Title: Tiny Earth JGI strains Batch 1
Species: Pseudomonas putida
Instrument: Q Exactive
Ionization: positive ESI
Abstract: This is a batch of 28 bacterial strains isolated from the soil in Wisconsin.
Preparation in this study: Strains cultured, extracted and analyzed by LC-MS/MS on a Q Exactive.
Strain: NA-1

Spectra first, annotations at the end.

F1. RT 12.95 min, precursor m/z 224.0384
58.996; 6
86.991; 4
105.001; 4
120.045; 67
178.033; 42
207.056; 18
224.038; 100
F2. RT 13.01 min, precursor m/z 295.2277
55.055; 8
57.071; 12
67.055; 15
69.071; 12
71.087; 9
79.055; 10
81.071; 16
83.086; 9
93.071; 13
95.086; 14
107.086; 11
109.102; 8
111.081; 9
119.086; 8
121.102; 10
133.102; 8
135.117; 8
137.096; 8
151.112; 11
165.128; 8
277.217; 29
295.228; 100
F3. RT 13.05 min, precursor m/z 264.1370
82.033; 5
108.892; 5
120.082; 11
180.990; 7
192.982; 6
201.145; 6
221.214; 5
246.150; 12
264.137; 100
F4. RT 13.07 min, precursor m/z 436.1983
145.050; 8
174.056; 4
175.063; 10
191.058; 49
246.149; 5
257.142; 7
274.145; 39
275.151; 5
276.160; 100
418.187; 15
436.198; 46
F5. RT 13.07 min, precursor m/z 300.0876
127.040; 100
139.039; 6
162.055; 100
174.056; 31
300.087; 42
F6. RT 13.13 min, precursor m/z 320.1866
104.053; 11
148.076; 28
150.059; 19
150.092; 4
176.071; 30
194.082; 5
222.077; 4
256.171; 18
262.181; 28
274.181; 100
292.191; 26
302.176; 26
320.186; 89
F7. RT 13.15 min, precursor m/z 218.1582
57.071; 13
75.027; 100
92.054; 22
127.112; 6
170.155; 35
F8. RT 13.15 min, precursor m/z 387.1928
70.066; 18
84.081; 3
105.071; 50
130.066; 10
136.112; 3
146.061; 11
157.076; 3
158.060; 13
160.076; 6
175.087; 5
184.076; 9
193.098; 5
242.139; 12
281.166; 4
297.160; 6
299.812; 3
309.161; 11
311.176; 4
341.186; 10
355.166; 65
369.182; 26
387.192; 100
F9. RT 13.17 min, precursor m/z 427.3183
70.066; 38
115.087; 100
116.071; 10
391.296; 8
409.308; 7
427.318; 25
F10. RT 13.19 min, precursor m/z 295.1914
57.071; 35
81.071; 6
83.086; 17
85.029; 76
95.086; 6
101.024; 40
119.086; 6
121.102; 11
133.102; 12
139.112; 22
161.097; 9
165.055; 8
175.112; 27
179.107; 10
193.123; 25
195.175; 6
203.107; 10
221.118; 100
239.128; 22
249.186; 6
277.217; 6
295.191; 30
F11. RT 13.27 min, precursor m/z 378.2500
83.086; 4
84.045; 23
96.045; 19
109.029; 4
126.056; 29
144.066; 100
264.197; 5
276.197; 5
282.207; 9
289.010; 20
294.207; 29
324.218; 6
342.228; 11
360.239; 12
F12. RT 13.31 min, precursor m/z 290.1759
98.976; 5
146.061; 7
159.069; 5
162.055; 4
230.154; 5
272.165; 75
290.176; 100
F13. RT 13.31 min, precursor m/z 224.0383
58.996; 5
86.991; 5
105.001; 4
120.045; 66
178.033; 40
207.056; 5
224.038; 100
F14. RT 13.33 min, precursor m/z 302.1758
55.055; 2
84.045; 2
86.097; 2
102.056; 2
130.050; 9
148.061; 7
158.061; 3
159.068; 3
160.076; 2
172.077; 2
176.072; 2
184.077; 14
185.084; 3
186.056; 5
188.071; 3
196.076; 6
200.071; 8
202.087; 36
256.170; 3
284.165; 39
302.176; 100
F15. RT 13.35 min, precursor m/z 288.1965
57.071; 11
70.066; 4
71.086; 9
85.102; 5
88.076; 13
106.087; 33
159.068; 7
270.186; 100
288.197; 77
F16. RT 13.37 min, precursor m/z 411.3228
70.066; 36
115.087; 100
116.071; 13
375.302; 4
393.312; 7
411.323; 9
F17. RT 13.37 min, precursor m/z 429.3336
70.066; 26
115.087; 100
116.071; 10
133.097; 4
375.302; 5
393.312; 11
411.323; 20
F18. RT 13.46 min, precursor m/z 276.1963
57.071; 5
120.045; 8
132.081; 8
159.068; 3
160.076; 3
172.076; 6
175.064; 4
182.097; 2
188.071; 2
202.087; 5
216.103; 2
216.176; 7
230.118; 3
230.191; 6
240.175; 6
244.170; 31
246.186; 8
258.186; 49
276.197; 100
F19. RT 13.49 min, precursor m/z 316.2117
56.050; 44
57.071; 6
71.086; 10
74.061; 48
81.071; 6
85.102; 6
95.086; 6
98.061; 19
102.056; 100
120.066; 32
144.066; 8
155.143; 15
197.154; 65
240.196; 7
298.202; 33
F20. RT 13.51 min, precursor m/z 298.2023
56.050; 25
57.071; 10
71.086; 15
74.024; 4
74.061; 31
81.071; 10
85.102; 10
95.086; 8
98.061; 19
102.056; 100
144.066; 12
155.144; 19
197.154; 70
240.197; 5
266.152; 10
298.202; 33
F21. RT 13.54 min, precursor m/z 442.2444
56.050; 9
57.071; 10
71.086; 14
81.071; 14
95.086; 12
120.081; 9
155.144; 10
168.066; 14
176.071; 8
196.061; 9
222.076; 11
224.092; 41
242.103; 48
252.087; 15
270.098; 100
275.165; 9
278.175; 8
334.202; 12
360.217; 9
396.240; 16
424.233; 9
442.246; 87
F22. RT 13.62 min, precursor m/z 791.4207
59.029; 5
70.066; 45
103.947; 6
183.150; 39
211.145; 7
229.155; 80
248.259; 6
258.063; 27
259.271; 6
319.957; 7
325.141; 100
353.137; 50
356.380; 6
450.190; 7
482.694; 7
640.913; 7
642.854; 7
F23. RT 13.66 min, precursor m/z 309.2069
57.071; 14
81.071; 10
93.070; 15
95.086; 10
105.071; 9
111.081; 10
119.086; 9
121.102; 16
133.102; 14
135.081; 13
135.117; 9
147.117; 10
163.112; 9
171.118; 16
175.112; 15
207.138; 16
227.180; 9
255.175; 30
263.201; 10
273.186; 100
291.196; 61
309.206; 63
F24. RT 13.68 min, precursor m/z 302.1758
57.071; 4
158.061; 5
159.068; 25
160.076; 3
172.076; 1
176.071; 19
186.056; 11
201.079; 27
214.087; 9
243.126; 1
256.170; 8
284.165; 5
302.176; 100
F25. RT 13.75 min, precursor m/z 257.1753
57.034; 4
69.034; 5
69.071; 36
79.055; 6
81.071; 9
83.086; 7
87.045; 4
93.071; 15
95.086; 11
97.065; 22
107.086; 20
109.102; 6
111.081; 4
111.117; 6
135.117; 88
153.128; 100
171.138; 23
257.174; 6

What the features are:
F1 (224.0384): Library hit: Dihydroaeruginoic acid; C10H9NO3S; [M+H]+; O=C(O)C1CSC(c2ccccc2O)=N1.
Peaks: m/z 58.996 C2H3S+; m/z 86.991 C3H3OS+; m/z 105.001 C3H5O2S+; m/z 120.045 C7H6NO+; m/z 178.033 C9H8NOS+; m/z 224.038 C10H10NO3S+ (precursor)
F2 (295.2277): The ion is C18H31O3+.
Peaks: m/z 55.055 C4H7+; m/z 57.071 C4H9+; m/z 67.055 C5H7+; m/z 69.071 C5H9+; m/z 71.087 C5H11+; m/z 79.055 C6H7+; m/z 81.071 C6H9+; m/z 83.086 C6H11+; m/z 93.071 C7H9+; m/z 95.086 C7H11+; m/z 107.086 C8H11+; m/z 109.102 C8H13+; m/z 111.081 C7H11O+; m/z 119.086 C9H11+; m/z 121.102 C9H13+; m/z 133.102 C10H13+; m/z 135.117 C10H15+; m/z 137.096 C9H13O+; m/z 151.112 C10H15O+; m/z 165.128 C11H17O+; m/z 277.217 C18H29O2+; m/z 295.228 C18H31O3+ (precursor)
F3 (264.1370): No annotation.
F4 (436.1983): Tentative composition C22H30NO8+.
Peaks: m/z 145.050 C6H9O4+; m/z 174.056 C10H8NO2+; m/z 175.063 C10H9NO2+•; m/z 191.058 C10H9NO3+•; m/z 246.149 C15H20NO2+; m/z 274.145 C16H20NO3+; m/z 276.160 C16H22NO3+; m/z 418.187 C22H28NO7+; m/z 436.198 C22H30NO8+ (precursor)
F5 (300.0876): Best formula C16H13NO5 as [M+H]+; not identified further.
Peaks: m/z 127.040 C6H7O3+; m/z 139.039 C7H7O3+; m/z 162.055 C9H8NO2+; m/z 174.056 C10H8NO2+; m/z 300.087 C16H14NO5+ (precursor)
F6 (320.1866): The ion is C18H26NO4+.
Peaks: m/z 148.076 C9H10NO+; m/z 150.092 C9H12NO+; m/z 176.071 C10H10NO2+; m/z 194.082 C10H12NO3+; m/z 222.077 C11H12NO4+; m/z 256.171 C17H22NO+; m/z 262.181 C16H24NO2+; m/z 274.181 C17H24NO2+; m/z 292.191 C17H26NO3+; m/z 302.176 C18H24NO3+; m/z 320.186 C18H26NO4+ (precursor)
F7 (218.1582): Ion C11H24NOS+, likely [M+H]+ of C11H23NOS; structure open. Likely class: Fatty Acyls.
Possible structures for C11H23NOS [M+H]+ (probability): 0.23 CCCCCCCC(=O)NCCSC (in silico); 0.77 none of these
Peaks: m/z 57.071 C4H9+; m/z 75.027 C3H7S+; m/z 92.054 C3H10NS+; m/z 127.112 C8H15O+; m/z 170.155 C10H20NO+
F8 (387.1928): Ion C21H27N2O5+, likely [M+H]+ of C21H26N2O5; structure open.
Peaks: m/z 70.066 C4H8N+; m/z 84.081 C5H10N+; m/z 105.071 C8H9+; m/z 130.066 C9H8N+; m/z 136.112 C9H14N+; m/z 146.061 C9H8NO+; m/z 157.076 C10H9N2+; m/z 158.060 C10H8NO+; m/z 160.076 C10H10NO+; m/z 175.087 C10H11N2O+; m/z 184.076 C12H10NO+; m/z 193.098 C10H13N2O2+; m/z 242.139 C12H20NO4+; m/z 281.166 C18H21N2O+; m/z 309.161 C19H21N2O2+; m/z 311.176 C19H23N2O2+; m/z 341.186 C20H25N2O3+; m/z 355.166 C20H23N2O4+; m/z 369.182 C21H25N2O4+; m/z 387.192 C21H27N2O5+ (precursor)
F9 (427.3183): Ion C23H43N2O5+, likely [M+H]+ of C23H42N2O5; structure open.
Peaks: m/z 70.066 C4H8N+; m/z 115.087 C5H11N2O+; m/z 116.071 C5H10NO2+; m/z 391.296 C23H39N2O3+; m/z 409.308 C23H41N2O4+; m/z 427.318 C23H43N2O5+ (precursor)
F10 (295.1914): The ion is C17H27O4+.
Peaks: m/z 57.071 C4H9+; m/z 81.071 C6H9+; m/z 83.086 C6H11+; m/z 85.029 C4H5O2+; m/z 95.086 C7H11+; m/z 101.024 C4H5O3+; m/z 119.086 C9H11+; m/z 121.102 C9H13+; m/z 133.102 C10H13+; m/z 139.112 C9H15O+; m/z 161.097 C11H13O+; m/z 165.055 C9H9O3+; m/z 175.112 C12H15O+; m/z 179.107 C11H15O2+; m/z 193.123 C12H17O2+; m/z 195.175 C13H23O+; m/z 221.118 C13H17O3+; m/z 239.128 C13H19O4+; m/z 249.186 C16H25O2+; m/z 295.191 C17H27O4+ (precursor)
F11 (378.2500): Ion C18H36NO7+, likely [M+H]+ of C18H35NO7; structure open.
Possible structures for C18H35NO7 [M+H]+ (probability): 0.15 CCCCCCCCCC(O)CC(=O)NC1C(O)OC(CO)C(O)C1O (in silico); 0.09 CCCCCCCCCC(O)CC(=O)NC(C=O)C(O)C(O)C(O)CO; 0.03 CCCCCCCCCCC(O)C(=O)NC1C(O)OC(CO)C(O)C1O (in silico); 0.73 none of these
Peaks: m/z 83.086 C6H11+; m/z 84.045 C4H6NO+; m/z 96.045 C5H6NO+; m/z 109.029 C6H5O2+; m/z 126.056 C6H8NO2+; m/z 144.066 C6H10NO3+; m/z 264.197 C16H26NO2+; m/z 276.197 C17H26NO2+; m/z 282.207 C16H28NO3+; m/z 294.207 C17H28NO3+; m/z 324.218 C18H30NO4+; m/z 342.228 C18H32NO5+; m/z 360.239 C18H34NO6+
F12 (290.1759): The ion is C17H24NO3+.
Peaks: m/z 146.061 C9H8NO+; m/z 162.055 C9H8NO2+; m/z 230.154 C15H20NO+; m/z 272.165 C17H22NO2+; m/z 290.176 C17H24NO3+ (precursor)
F13 (224.0383): Neutral formula C10H9NO3S ([M+H]+); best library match Dihydroaeruginoic acid, SMILES O=C(O)C1CSC(c2ccccc2O)=N1.
Peaks: m/z 58.996 C2H3S+; m/z 86.991 C3H3OS+; m/z 105.001 C3H5O2S+; m/z 120.045 C7H6NO+; m/z 178.033 C9H8NOS+; m/z 224.038 C10H10NO3S+ (precursor)
F14 (302.1758): Best formula C18H23NO3 as [M+H]+; not identified further.
Peaks: m/z 55.055 C4H7+; m/z 84.045 C4H6NO+; m/z 86.097 C5H12N+; m/z 102.056 C4H8NO2+; m/z 130.050 C5H8NO3+; m/z 158.061 C10H8NO+; m/z 160.076 C10H10NO+; m/z 172.077 C11H10NO+; m/z 176.072 C10H10NO2+; m/z 184.077 C12H10NO+; m/z 186.056 C11H8NO2+; m/z 188.071 C11H10NO2+; m/z 200.071 C12H10NO2+; m/z 202.087 C12H12NO2+; m/z 256.170 C17H22NO+; m/z 284.165 C18H22NO2+; m/z 302.176 C18H24NO3+ (precursor)
F15 (288.1965): The ion is C18H26NO2+.
Peaks: m/z 57.071 C4H9+; m/z 70.066 C4H8N+; m/z 71.086 C5H11+; m/z 85.102 C6H13+; m/z 88.076 C4H10NO+; m/z 106.087 C4H12NO2+; m/z 270.186 C18H24NO+; m/z 288.197 C18H26NO2+ (precursor)
F16 (411.3228): The ion is C23H43N2O4+. May be an in-source fragment of F17.
Peaks: m/z 70.066 C4H8N+; m/z 115.087 C5H11N2O+; m/z 116.071 C5H10NO2+; m/z 375.302 C23H39N2O2+; m/z 393.312 C23H41N2O3+; m/z 411.323 C23H43N2O4+ (precursor)
F17 (429.3336): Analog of FA 17:1 amide of ornithine; mass difference +46.0055, +CH2O2. 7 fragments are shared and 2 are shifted. Formula C23H44N2O5, [M+H]+. The scaffold is a hypothesis.
Peaks: m/z 70.066 C4H8N+; m/z 115.087 C5H11N2O+; m/z 116.071 C5H10NO2+; m/z 133.097 C5H13N2O2+; m/z 393.312 C23H41N2O3+; m/z 411.323 C23H43N2O4+
F18 (276.1963): The ion is C17H26NO2+.
Peaks: m/z 57.071 C4H9+; m/z 120.045 C7H6NO+; m/z 132.081 C9H10N+; m/z 160.076 C10H10NO+; m/z 216.176 C15H22N+; m/z 230.191 C16H24N+; m/z 240.175 C17H22N+; m/z 244.170 C16H22NO+; m/z 246.186 C16H24NO+; m/z 258.186 C17H24NO+; m/z 276.197 C17H26NO2+ (precursor)
F19 (316.2117): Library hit: CCCCCCCCCC(=O)CC(=O)NC(CCO)C(=O)O; C16H29NO5; [M+H]+.
Peaks: m/z 56.050 C3H6N+; m/z 57.071 C4H9+ from *CCCC; m/z 71.086 C5H11+ from *CCCCC; m/z 74.061 C3H8NO+; m/z 81.071 C6H9+; m/z 85.102 C6H13+ from *CCCCCC; m/z 95.086 C7H11+; m/z 98.061 C5H8NO+; m/z 102.056 C4H8NO2+; m/z 120.066 C4H10NO3+ from *NC(CCO)C(=O)O; m/z 144.066 C6H10NO3+; m/z 155.143 C10H19O+ from *C(=O)CCCCCCCCC; m/z 197.154 C12H21O2+ from *C(=O)CC(=O)CCCCCCCCC; m/z 240.196 C14H26NO2+; m/z 298.202 C16H28NO4+
F20 (298.2023): [M+H]+, C16H27NO4, CCCCCCCCCC(=O)CC(=O)NC1CCOC1=O, 3-oxo-C12 homoserine lactone [level 2] May be an in-source fragment of F19.
Peaks: m/z 56.050 C3H6N+; m/z 57.071 C4H9+ from *CCCC; m/z 71.086 C5H11+ from *CCCCC; m/z 74.024 C2H4NO2+; m/z 74.061 C3H8NO+; m/z 81.071 C6H9+; m/z 85.102 C6H13+ from *CCCCCC; m/z 95.086 C7H11+; m/z 98.061 C5H8NO+; m/z 102.056 C4H8NO2+ from *NC1CCOC1=O; m/z 155.144 C10H19O+ from *C(=O)CCCCCCCCC; m/z 197.154 C12H21O2+ from *C(=O)CC(=O)CCCCCCCCC; m/z 240.197 C14H26NO2+; m/z 298.202 C16H28NO4+ (precursor)
F21 (442.2444): Tentative composition C22H36NO8+.
Peaks: m/z 56.050 C3H6N+; m/z 57.071 C4H9+; m/z 71.086 C5H11+; m/z 81.071 C6H9+; m/z 95.086 C7H11+; m/z 120.081 C8H10N+; m/z 155.144 C10H19O+; m/z 168.066 C8H10NO3+; m/z 176.071 C10H10NO2+; m/z 196.061 C9H10NO4+; m/z 222.076 C11H12NO4+; m/z 224.092 C11H14NO4+; m/z 242.103 C11H16NO5+; m/z 252.087 C12H14NO5+; m/z 270.098 C12H16NO6+; m/z 275.165 C17H23O3+; m/z 334.202 C19H28NO4+; m/z 396.240 C21H34NO6+; m/z 442.246 C22H36NO8+ (precursor)
F22 (791.4207): Not annotated.
F23 (309.2069): The ion is C18H29O4+.
Peaks: m/z 57.071 C4H9+; m/z 81.071 C6H9+; m/z 93.070 C7H9+; m/z 95.086 C7H11+; m/z 105.071 C8H9+; m/z 111.081 C7H11O+; m/z 119.086 C9H11+; m/z 121.102 C9H13+; m/z 133.102 C10H13+; m/z 135.081 C9H11O+; m/z 135.117 C10H15+; m/z 147.117 C11H15+; m/z 163.112 C11H15O+; m/z 175.112 C12H15O+; m/z 207.138 C13H19O2+; m/z 227.180 C17H23+; m/z 255.175 C18H23O+; m/z 263.201 C17H27O2+; m/z 273.186 C18H25O2+; m/z 291.196 C18H27O3+; m/z 309.206 C18H29O4+ (precursor)
F24 (302.1758): Ion C18H24NO3+, likely [M+H]+ of C18H23NO3; structure open.
Peaks: m/z 57.071 C4H9+; m/z 158.061 C10H8NO+; m/z 159.068 C10H9NO+•; m/z 160.076 C10H10NO+; m/z 172.076 C11H10NO+; m/z 176.071 C10H10NO2+; m/z 186.056 C11H8NO2+; m/z 201.079 C12H11NO2+•; m/z 214.087 C13H12NO2+; m/z 256.170 C17H22NO+; m/z 284.165 C18H22NO2+; m/z 302.176 C18H24NO3+ (precursor)
F25 (257.1753): The ion is C14H25O4+.
Possible structures (probability): 0.39 1,5-dioxacyclohexadecane-6,16-dione, O=C1CCCCCCCCCC(=O)OCCCO1 as [M+H]+; 0.16 11-(3-hydroxypropoxy)-11-oxoundecanoic acid, O=C(O)CCCCCCCCCC(=O)OCCCO as [M+H-H2O]+; 0.11 2-methyl-1,4-dioxacyclopentadecane-5,15-dione, CC1COC(=O)CCCCCCCCCC(=O)O1 as [M+H]+; 0.34 none of these
Peaks: m/z 57.034 C3H5O+; m/z 69.034 C4H5O+; m/z 69.071 C5H9+; m/z 79.055 C6H7+; m/z 81.071 C6H9+; m/z 83.086 C6H11+; m/z 87.045 C4H7O2+; m/z 93.071 C7H9+; m/z 95.086 C7H11+; m/z 97.065 C6H9O+; m/z 107.086 C8H11+; m/z 109.102 C8H13+; m/z 111.081 C7H11O+; m/z 111.117 C8H15+; m/z 135.117 C10H15+; m/z 153.128 C10H17O+; m/z 171.138 C10H19O2+; m/z 257.174 C14H25O4+ (precursor)
